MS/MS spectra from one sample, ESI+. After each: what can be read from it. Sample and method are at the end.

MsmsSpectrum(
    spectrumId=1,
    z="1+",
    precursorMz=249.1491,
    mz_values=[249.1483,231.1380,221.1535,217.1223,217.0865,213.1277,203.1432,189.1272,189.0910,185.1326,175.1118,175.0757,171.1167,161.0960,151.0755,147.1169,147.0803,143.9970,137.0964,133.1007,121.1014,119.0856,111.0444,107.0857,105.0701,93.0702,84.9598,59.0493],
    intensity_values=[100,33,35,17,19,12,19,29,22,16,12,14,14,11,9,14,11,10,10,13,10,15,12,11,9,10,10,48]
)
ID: The ion is C15H21O3+. Estimated probability 1.00. It comes off at 7.8 min.
Annotated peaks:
  59.0493 = C3H7O+
  93.0702 = C7H9+
  105.0701 = C8H9+
  107.0857 = C8H11+
  111.0444 = C6H7O2+
  119.0856 = C9H11+
  133.1007 = C10H13+
  137.0964 = C9H13O+
  147.0803 = C10H11O+
  147.1169 = C11H15+
  151.0755 = C9H11O2+ (C6H10O lost)
  161.0960 = C11H13O+ (C4H8O2 lost)
  171.1167 = C13H15+ (C2H6O3 lost)
  175.0757 = C11H11O2+ (C4H10O lost)
  175.1118 = C12H15O+ (C3H6O2 lost)
  185.1326 = C14H17+ (CH2O2 + H2O lost)
  189.0910 = C12H13O2+ (C3H8O lost)
  189.1272 = C13H17O+ (C2H4O2 lost)
  203.1432 = C14H19O+ (CH2O2 lost)
  213.1277 = C15H17O+ (2 H2O lost)
  217.1223 = C14H17O2+ (CH4O lost)
  221.1535 = C14H21O2+ (CO lost)
  231.1380 = C15H19O2+ (H2O lost)
  249.1483 = C15H21O3+ precursor

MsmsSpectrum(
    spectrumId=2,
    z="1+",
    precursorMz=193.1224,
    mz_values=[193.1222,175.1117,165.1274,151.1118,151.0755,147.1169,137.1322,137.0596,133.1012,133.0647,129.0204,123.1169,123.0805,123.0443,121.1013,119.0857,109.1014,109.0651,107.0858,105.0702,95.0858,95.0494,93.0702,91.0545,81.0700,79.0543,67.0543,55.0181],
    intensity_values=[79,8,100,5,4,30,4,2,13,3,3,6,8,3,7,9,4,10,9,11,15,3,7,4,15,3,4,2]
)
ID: The ion is C12H17O2+. Estimated probability 1.00. It comes off at 7.8 min.
Annotated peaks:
  81.0700 = C6H9+
  91.0545 = C7H7+
  93.0702 = C7H9+
  95.0858 = C7H11+ (C5H6O2 lost)
  105.0702 = C8H9+ (C4H8O2 lost)
  107.0858 = C8H11+ (C4H6O2 lost)
  109.0651 = C7H9O+ (C5H8O lost)
  119.0857 = C9H11+ (C3H6O2 lost)
  123.1169 = C9H15+ (C3H2O2 lost)
  133.1012 = C10H13+ (C2H4O2 lost)
  137.1322 = C10H17+ (C2O2 lost)
  147.1169 = C11H15+ (CH2O2 lost)
  151.1118 = C10H15O+ (C2H2O lost)
  165.1274 = C11H17O+ (CO lost)
  175.1117 = C12H15O+ (H2O lost)
  193.1222 = C12H17O2+ precursor

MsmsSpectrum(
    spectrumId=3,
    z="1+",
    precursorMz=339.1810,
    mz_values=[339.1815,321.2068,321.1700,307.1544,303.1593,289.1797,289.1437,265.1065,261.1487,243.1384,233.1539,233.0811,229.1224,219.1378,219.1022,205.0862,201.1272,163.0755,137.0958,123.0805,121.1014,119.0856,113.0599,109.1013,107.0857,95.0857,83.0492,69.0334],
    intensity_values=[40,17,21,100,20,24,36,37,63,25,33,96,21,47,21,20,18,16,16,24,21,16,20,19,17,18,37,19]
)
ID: The ion is C18H27O6+. Estimated probability 1.00. It comes off at 7.8 min.
Annotated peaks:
  69.0334 = C4H5O+
  83.0492 = C5H7O+
  95.0857 = C7H11+
  107.0857 = C8H11+
  109.1013 = C8H13+
  113.0599 = C6H9O2+
  119.0856 = C9H11+
  137.0958 = C9H13O+
  163.0755 = C10H11O2+
  201.1272 = C14H17O+
  205.0862 = C12H13O3+
  219.1022 = C13H15O3+
  219.1378 = C14H19O2+
  229.1224 = C15H17O2+
  233.1539 = C15H21O2+
  243.1384 = C16H19O2+ (C2H8O4 lost)
  261.1487 = C16H21O3+ (C2H6O3 lost)
  265.1065 = C14H17O5+ (C4H10O lost)
  289.1437 = C17H21O4+ (CH6O2 lost)
  303.1593 = C18H23O4+ (2 H2O lost)
  307.1544 = C17H23O5+ (CH4O lost)
  321.1700 = C18H25O5+ (H2O lost)
  339.1815 = C18H27O6+ precursor

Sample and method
Listed for the study as a whole: environmental samples, Synechococcus
Instrument: Q Exactive
Method: positive mode, Q Exactive, MS2 DDA
Material: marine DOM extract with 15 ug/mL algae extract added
Dataset: DOM LCMS Interlab Ring Trial - Lab 2
